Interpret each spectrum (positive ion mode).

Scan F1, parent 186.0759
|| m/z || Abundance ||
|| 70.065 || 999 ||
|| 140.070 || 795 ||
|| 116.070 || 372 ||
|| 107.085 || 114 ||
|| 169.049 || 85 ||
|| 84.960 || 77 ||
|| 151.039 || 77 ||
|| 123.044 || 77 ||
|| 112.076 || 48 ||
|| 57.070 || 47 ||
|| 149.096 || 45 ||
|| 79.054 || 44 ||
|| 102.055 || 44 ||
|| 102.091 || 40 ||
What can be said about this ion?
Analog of N-acetylproline (CC(=O)N1CCCC1C(=O)O); mass difference +27.9949, +CO. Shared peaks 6, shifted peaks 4. That gives C8H11NO4 ([M+H]+). The scaffold is a hypothesis. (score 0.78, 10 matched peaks). Retention time: 0.9 min.
Peak formulas, by exact mass: 57.070: C4H9+ (C4H3NO4 lost); 70.065: C4H8N+ (C4H4O4 lost); 102.091: C5H12NO+ (C3O3 lost); 112.076: C6H10NO+ (C2H2O3 lost); 116.070: C5H10NO2+ (C3H2O2 lost); 123.044: C7H7O2+ (CH5NO2 lost); 140.070: C7H10NO2+ (CH2O2 lost)

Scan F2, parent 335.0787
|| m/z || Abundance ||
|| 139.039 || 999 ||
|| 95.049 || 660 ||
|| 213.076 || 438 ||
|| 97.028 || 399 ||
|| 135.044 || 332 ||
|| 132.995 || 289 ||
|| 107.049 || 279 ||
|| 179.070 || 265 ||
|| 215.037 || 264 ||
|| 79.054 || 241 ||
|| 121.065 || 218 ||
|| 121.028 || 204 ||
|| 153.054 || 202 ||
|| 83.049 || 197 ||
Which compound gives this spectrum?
Level 4: C13H18O8S | [M+H]+. Retention time: 1.0 min.
Peak formulas, by exact mass: 79.054: C6H7+; 83.049: C5H7O+; 95.049: C6H7O+; 97.028: C5H5O2+; 107.049: C7H7O+; 121.028: C7H5O2+; 121.065: C8H9O+; 132.995: C4H5O3S+; 135.044: C8H7O2+; 139.039: C7H7O3+ (C6H12O5S lost); 153.054: C8H9O3+ (C5H10O5S lost); 179.070: C10H11O3+ (C3H8O5S lost); 213.076: C10H13O5+ (C3H6O3S lost); 215.037: C9H11O4S+ (C4H8O4 lost)

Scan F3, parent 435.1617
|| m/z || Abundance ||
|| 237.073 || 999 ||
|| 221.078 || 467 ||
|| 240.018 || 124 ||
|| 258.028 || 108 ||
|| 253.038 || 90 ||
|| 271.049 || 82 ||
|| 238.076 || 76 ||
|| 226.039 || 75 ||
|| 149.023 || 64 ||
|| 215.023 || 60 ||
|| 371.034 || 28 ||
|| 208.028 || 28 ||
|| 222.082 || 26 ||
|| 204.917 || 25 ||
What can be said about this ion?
Likely formula C20H28O9 ([M+Na]+, ion C20H28NaO9+). (p = 0.92). Retention time: 1.2 min.
Peak formulas, by exact mass: 149.023: C8H5O3+; 221.078: C10H14NaO4+; 237.073: C10H14NaO5+ (C10H14O4 lost)

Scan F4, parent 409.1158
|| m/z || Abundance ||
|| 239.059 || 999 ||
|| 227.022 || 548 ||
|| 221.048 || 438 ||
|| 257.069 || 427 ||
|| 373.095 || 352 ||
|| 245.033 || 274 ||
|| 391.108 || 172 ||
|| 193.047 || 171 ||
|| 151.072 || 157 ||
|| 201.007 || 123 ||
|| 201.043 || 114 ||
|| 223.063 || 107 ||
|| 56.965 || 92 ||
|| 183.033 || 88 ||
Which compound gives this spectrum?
C15H15F2N8O4+ fits the precursor and fragments; [M+H]+ of C15H14F2N8O4. Structure not assigned. Retention time: 1.4 min.
Peak formulas, by exact mass: 221.048: C6H7F2N4O3+ (C9H8N4O lost); 223.063: C6H9F2N4O3+ (C9H6N4O lost); 373.095: C15H11F2N8O2+ (2 H2O lost); 391.108: C15H13F2N8O3+ (H2O lost)

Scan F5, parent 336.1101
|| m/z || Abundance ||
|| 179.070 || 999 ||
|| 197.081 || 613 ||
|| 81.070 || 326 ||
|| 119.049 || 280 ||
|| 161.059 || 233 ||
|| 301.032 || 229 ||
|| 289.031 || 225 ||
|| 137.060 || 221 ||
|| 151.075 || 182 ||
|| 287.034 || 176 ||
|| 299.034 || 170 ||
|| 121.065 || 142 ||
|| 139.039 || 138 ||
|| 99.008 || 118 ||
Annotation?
Likely formula C13H18O7S ([M+NH4]+, ion C13H22NO7S+). (p = 0.96). Retention time: 1.5 min.
Peak formulas, by exact mass: 81.070: C6H9+; 99.008: C4H3O3+; 119.049: C8H7O+; 121.065: C8H9O+; 137.060: C8H9O2+ (C5H13NO5S lost); 139.039: C7H7O3+ (C6H15NO4S lost); 151.075: C9H11O2+ (C4H11NO5S lost); 161.059: C10H9O2+ (C3H13NO5S lost); 179.070: C10H11O3+ (C3H11NO4S lost); 197.081: C10H13O4+ (C3H9NO3S lost)

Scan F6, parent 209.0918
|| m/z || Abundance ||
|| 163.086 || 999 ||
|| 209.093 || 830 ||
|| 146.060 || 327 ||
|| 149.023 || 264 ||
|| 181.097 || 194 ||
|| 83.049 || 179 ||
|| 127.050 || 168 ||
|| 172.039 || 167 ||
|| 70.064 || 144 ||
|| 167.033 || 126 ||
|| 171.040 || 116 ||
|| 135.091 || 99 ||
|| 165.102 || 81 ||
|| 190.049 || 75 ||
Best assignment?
Likely formula C10H12N2O3 ([M+H]+, ion C10H13N2O3+). (p = 0.74). Retention time: 1.5 min.
Peak formulas, by exact mass: 70.064: C4H8N+ (C6H5NO3 lost); 83.049: C5H7O+ (C5H6N2O2 lost); 127.050: C5H7N2O2+ (C5H6O lost); 135.091: C8H11N2+ (C2H2O3 lost); 146.060: C9H8NO+ (CH5NO2 lost); 149.023: C8H5O3+ (C2H8N2 lost); 163.086: C9H11N2O+ (CH2O2 lost); 165.102: C9H13N2O+ (CO2 lost); 181.097: C9H13N2O2+ (CO lost); 209.093: C10H13N2O3+ (precursor)

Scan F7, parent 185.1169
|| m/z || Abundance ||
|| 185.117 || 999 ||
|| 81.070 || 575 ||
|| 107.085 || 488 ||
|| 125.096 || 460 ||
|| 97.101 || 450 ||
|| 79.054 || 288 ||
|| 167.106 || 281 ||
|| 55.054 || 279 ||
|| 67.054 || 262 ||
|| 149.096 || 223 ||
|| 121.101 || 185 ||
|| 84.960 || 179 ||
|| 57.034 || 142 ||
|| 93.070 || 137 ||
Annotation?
Level 3: related to the [M+H-H2O]+ ion of 3-hydroxy-4-decenoic acid, CCCCCC=CC(O)CC(=O)O, with +O (+15.9949 Da). 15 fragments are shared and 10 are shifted. That gives C10H17O3+. The link is tentative. Retention time: 1.7 min.
Peak formulas, by exact mass: 55.054: C4H7+ (C6H10O3 lost); 57.034: C3H5O+ (C7H12O2 lost); 67.054: C5H7+ (C5H10O3 lost); 79.054: C6H7+ (C4H10O3 lost); 81.070: C6H9+ (C4H8O3 lost); 93.070: C7H9+ (C3H8O3 lost); 107.085: C8H11+ (C2H6O3 lost); 125.096: C8H13O+ (C2H4O2 lost); 149.096: C10H13O+ (2 H2O lost); 167.106: C10H15O2+ (H2O lost); 185.117: C10H17O3+ (precursor)

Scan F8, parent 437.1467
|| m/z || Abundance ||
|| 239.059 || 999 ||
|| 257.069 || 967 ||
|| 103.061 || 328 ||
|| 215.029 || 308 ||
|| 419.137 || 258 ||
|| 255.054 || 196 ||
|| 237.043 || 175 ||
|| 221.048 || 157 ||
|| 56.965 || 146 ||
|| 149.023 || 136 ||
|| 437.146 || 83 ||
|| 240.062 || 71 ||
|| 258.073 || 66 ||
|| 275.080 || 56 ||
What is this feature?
Level 4: C17H18F2N8O4 | [M+H]+. Retention time: 1.7 min.
Peak formulas, by exact mass: 149.023: C8H5O3+; 221.048: C6H7F2N4O3+; 275.080: C10H8FN8O+ (C7H11FO3 lost); 419.137: C17H17F2N8O3+ (H2O lost); 437.146: C17H19F2N8O4+ (precursor)

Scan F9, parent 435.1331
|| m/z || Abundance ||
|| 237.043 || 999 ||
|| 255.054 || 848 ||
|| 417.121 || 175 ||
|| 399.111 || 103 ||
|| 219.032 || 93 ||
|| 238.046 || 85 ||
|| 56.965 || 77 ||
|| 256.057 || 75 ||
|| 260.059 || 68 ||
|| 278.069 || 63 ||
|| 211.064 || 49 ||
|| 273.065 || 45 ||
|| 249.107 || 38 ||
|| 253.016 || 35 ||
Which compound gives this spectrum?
C17H17F2N8O4+ fits the precursor and fragments; [M+H]+ of C17H16F2N8O4. Structure not assigned. Retention time: 2.5 min.
Peak formulas, by exact mass: 211.064: C5H9F2N4O3+; 219.032: C6H5F2N4O3+; 260.059: C8H8F2N5O3+ (C9H9N3O lost); 278.069: C8H10F2N5O4+ (C9H7N3 lost); 399.111: C17H13F2N8O2+ (2 H2O lost); 417.121: C17H15F2N8O3+ (H2O lost)

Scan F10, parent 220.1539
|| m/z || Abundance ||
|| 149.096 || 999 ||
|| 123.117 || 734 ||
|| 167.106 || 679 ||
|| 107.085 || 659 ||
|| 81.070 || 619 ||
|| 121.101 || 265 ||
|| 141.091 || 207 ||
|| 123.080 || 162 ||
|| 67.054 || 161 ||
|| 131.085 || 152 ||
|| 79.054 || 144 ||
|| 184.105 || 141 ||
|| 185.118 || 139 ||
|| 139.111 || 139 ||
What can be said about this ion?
Likely formula C10H18O4 ([M+NH4]+, ion C10H22NO4+). (p = 1.00). Retention time: 2.6 min.
Peak formulas, by exact mass: 67.054: C5H7+ (C5H15NO4 lost); 79.054: C6H7+ (C4H15NO4 lost); 81.070: C6H9+ (C4H13NO4 lost); 107.085: C8H11+ (C2H11NO4 lost); 121.101: C9H13+ (CH9NO4 lost); 123.080: C8H11O+ (C2H11NO3 lost); 123.117: C9H15+ (CH7NO4 lost); 131.085: C10H11+ (H11NO4 lost); 139.111: C9H15O+ (CH7NO3 lost); 141.091: C8H13O2+ (C2H9NO2 lost); 149.096: C10H13O+ (H9NO3 lost); 167.106: C10H15O2+ (2 H2O + NH3 lost)

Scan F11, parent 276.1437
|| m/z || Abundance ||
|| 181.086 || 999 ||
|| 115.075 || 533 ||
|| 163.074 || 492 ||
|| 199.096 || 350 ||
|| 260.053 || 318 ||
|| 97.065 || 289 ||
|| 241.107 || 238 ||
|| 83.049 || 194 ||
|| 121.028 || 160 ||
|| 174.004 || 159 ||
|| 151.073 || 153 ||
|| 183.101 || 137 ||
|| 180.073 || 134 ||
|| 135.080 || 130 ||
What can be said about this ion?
Likely formula C12H18O6 ([M+NH4]+, ion C12H22NO6+). (p = 0.97). Retention time: 2.7 min.
Peak formulas, by exact mass: 83.049: C5H7O+ (C7H15NO5 lost); 97.065: C6H9O+ (C6H13NO5 lost); 115.075: C6H11O2+ (C6H11NO4 lost); 121.028: C7H5O2+ (C5H17NO4 lost); 135.080: C9H11O+ (C3H11NO5 lost); 181.086: C10H13O3+ (C2H9NO3 lost); 183.101: C10H15O3+ (C2H7NO3 lost); 199.096: C10H15O4+ (C2H7NO2 lost); 241.107: C12H17O5+ (H2O + NH3 lost)

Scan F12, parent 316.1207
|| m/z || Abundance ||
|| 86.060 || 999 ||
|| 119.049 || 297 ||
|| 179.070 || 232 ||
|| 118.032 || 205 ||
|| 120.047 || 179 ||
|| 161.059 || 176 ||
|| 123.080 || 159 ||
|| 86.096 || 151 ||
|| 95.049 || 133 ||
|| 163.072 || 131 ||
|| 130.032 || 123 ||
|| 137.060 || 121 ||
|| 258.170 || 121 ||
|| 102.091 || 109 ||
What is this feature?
Likely formula C14H21NO5S ([M+H]+, ion C14H22NO5S+). (p = 0.79). Retention time: 3.0 min.
Peak formulas, by exact mass: 86.060: C4H8NO+; 86.096: C5H12N+; 95.049: C6H7O+; 102.091: C5H12NO+; 118.032: C4H8NOS+ (C10H14O4 lost); 119.049: C8H7O+ (C6H15NO4S lost); 120.047: C4H10NOS+ (C10H12O4 lost); 123.080: C8H11O+ (C6H11NO4S lost); 130.032: C5H8NOS+ (C9H14O4 lost); 137.060: C8H9O2+ (C6H13NO3S lost); 161.059: C10H9O2+ (C4H13NO3S lost); 179.070: C10H11O3+ (C4H11NO2S lost)

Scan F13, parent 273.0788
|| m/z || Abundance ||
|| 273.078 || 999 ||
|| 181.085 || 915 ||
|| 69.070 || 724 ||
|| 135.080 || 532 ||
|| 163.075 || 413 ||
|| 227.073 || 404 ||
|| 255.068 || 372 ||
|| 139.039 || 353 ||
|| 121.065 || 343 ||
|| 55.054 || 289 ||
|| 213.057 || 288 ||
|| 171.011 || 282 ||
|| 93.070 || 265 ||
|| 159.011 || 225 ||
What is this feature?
Composition C12H17O5S+; not identified further. (p = 0.98). Retention time: 3.2 min.
Peak formulas, by exact mass: 55.054: C4H7+; 69.070: C5H9+; 93.070: C7H9+ (C5H8O5S lost); 121.065: C8H9O+ (C4H8O4S lost); 135.080: C9H11O+ (C3H6O4S lost); 139.039: C7H7O3+ (C5H10O2S lost); 159.011: C6H7O3S+ (C6H10O2 lost); 163.075: C10H11O2+ (C2H6O3S lost); 171.011: C7H7O3S+ (C5H10O2 lost); 181.085: C10H13O3+ (C2H4O2S lost); 213.057: C10H13O3S+ (C2H4O2 lost); 227.073: C11H15O3S+ (CH2O2 lost); 255.068: C12H15O4S+ (H2O lost); 273.078: C12H17O5S+ (precursor)

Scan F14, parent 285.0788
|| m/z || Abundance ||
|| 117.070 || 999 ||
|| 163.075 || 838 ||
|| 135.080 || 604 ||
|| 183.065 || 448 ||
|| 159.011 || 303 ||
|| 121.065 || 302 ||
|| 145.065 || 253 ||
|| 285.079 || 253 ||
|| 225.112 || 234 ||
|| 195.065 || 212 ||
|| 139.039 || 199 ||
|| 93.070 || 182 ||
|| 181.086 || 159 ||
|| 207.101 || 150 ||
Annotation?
Composition C13H17O5S+; not identified further. (p = 0.93). Retention time: 3.2 min.
Peak formulas, by exact mass: 93.070: C7H9+ (C6H8O5S lost); 117.070: C9H9+ (C4H8O5S lost); 121.065: C8H9O+ (C5H8O4S lost); 135.080: C9H11O+ (C4H6O4S lost); 139.039: C7H7O3+ (C6H10O2S lost); 145.065: C10H9O+ (C3H8O4S lost); 159.011: C6H7O3S+ (C7H10O2 lost); 163.075: C10H11O2+ (C3H6O3S lost); 181.086: C10H13O3+ (C3H4O2S lost); 183.065: C9H11O4+ (C4H6OS lost); 195.065: C10H11O4+ (C3H6OS lost); 207.101: C12H15O3+ (CH2O2S lost); 225.112: C12H17O4+ (COS lost); 285.079: C13H17O5S+ (precursor)

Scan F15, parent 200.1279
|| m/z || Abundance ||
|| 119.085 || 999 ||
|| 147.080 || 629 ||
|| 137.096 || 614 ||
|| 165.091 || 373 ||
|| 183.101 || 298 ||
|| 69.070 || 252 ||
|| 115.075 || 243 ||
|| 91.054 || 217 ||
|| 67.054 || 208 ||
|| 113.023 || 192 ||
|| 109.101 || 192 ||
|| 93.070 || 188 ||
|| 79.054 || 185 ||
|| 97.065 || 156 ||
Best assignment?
Composition C10H18NO3+; not identified further. (p = 1.00). Retention time: 3.2 min.
Peak formulas, by exact mass: 67.054: C5H7+ (C5H11NO3 lost); 69.070: C5H9+ (C5H9NO3 lost); 79.054: C6H7+ (C4H11NO3 lost); 91.054: C7H7+ (C3H11NO3 lost); 93.070: C7H9+ (C3H9NO3 lost); 97.065: C6H9O+ (C4H9NO2 lost); 109.101: C8H13+ (C2H5NO3 lost); 113.023: C5H5O3+ (C5H13N lost); 115.075: C6H11O2+ (C4H7NO lost); 119.085: C9H11+ (CH7NO3 lost); 137.096: C9H13O+ (CH5NO2 lost); 147.080: C10H11O+ (2 H2O + NH3 lost); 165.091: C10H13O2+ (H2O + NH3 lost); 183.101: C10H15O3+ (NH3 lost)

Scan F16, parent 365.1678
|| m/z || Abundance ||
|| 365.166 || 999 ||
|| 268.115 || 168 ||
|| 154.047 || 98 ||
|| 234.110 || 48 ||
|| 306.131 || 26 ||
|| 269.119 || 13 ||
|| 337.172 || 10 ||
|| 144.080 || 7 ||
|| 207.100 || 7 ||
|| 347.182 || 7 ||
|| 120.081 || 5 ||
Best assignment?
Likely formula C16H26N2O6 ([M+Na]+, ion C16H26N2NaO6+). Class: Carboxylic acids and derivatives. (p = 0.94). Retention time: 3.7 min.
Peak formulas, by exact mass: 144.080: C10H10N+; 154.047: C5H9NNaO3+; 207.100: C12H15O3+ (C4H11N2NaO3 lost); 234.110: C11H17NNaO3+ (C5H9NO3 lost); 268.115: C11H19NNaO5+ (C5H7NO lost); 306.131: C14H21NNaO5+ (C2H5NO lost); 337.172: C15H26N2NaO5+ (CO lost); 365.166: C16H26N2NaO6+ (precursor)

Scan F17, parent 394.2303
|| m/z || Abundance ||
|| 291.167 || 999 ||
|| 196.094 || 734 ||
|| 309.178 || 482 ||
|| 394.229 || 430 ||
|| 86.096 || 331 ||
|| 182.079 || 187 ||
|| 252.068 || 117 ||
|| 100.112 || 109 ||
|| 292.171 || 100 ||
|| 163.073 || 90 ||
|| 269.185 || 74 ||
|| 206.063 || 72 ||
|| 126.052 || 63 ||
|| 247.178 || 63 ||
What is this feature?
Likely formula C18H33N3O5 ([M+Na]+, ion C18H33N3NaO5+). (p = 0.95). Retention time: 3.7 min.
Peak formulas, by exact mass: 86.096: C5H12N+; 100.112: C6H14N+; 126.052: C4H9NNaO2+; 163.073: C8H12NaO2+; 182.079: C7H13NNaO3+; 196.094: C8H15NNaO3+ (C10H18N2O2 lost); 247.178: C13H24N2NaO+ (C5H9NO4 lost); 269.185: C14H25N2O3+ (C4H8NNaO2 lost); 291.167: C14H24N2NaO3+ (C4H9NO2 lost); 309.178: C14H26N2NaO4+ (C4H7NO lost); 394.229: C18H33N3NaO5+ (precursor)

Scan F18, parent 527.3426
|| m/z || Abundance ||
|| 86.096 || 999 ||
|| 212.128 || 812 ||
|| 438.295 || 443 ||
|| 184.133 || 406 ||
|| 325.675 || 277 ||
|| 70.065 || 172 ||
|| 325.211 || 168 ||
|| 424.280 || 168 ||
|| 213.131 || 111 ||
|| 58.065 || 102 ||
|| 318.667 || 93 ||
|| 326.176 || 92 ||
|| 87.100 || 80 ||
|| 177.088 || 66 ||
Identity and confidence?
Likely formula C26H46N4O7 ([M+H]+, ion C26H47N4O7+). (p = 0.92). Retention time: 4.4 min.
Peak formulas, by exact mass: 58.065: C3H8N+; 70.065: C4H8N+; 86.096: C5H12N+; 184.133: C10H18NO2+; 212.128: C11H18NO3+; 325.211: C17H29N2O4+; 424.280: C22H38N3O5+ (C4H9NO2 lost); 438.295: C23H40N3O5+ (C3H7NO2 lost)

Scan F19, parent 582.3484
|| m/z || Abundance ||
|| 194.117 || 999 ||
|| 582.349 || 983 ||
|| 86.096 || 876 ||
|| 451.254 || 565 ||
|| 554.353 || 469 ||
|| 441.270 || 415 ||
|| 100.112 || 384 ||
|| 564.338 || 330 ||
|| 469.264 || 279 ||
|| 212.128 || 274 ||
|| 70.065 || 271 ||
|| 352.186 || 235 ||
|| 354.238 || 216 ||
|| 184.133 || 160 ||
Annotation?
Likely formula C28H47N5O8 ([M+H]+, ion C28H48N5O8+). Class: Peptidomimetics. (p = 0.99). Retention time: 4.7 min.
Peak formulas, by exact mass: 70.065: C4H8N+; 86.096: C5H12N+; 100.112: C6H14N+; 184.133: C10H18NO2+; 194.117: C11H16NO2+; 212.128: C11H18NO3+; 352.186: C17H26N3O5+; 354.238: C18H32N3O4+; 441.270: C21H37N4O6+ (C7H11NO2 lost); 451.254: C22H35N4O6+ (C6H13NO2 lost); 469.264: C22H37N4O7+ (C6H11NO lost); 554.353: C27H48N5O7+ (CO lost); 564.338: C28H46N5O7+ (H2O lost); 582.349: C28H48N5O8+ (precursor)

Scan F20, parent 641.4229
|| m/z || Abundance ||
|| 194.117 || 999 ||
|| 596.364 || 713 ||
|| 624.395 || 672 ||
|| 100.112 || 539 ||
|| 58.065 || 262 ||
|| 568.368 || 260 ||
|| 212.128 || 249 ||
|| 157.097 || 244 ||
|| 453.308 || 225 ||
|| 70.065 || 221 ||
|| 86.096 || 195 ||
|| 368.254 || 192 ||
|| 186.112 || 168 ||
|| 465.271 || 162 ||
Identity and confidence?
Likely formula C31H53N5O8 ([M+NH4]+, ion C31H57N6O8+). (p = 0.98). Retention time: 5.0 min.
Peak formulas, by exact mass: 58.065: C3H8N+; 70.065: C4H8N+; 86.096: C5H12N+; 100.112: C6H14N+; 157.097: C7H13N2O2+; 186.112: C9H16NO3+; 194.117: C11H16NO2+; 212.128: C11H18NO3+; 368.254: C19H34N3O4+; 465.271: C23H37N4O6+ (C8H20N2O2 lost); 568.368: C28H50N5O7+ (C3H7NO lost); 596.364: C29H50N5O8+ (C2H7N lost); 624.395: C31H54N5O8+ (NH3 lost)

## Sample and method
Organism or sample type: Alternaria
Acquired on: Q Exactive
This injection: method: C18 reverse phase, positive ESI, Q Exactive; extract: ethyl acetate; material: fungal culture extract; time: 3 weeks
Data set: Chemical and Genetic Fungal Diversity
MassIVE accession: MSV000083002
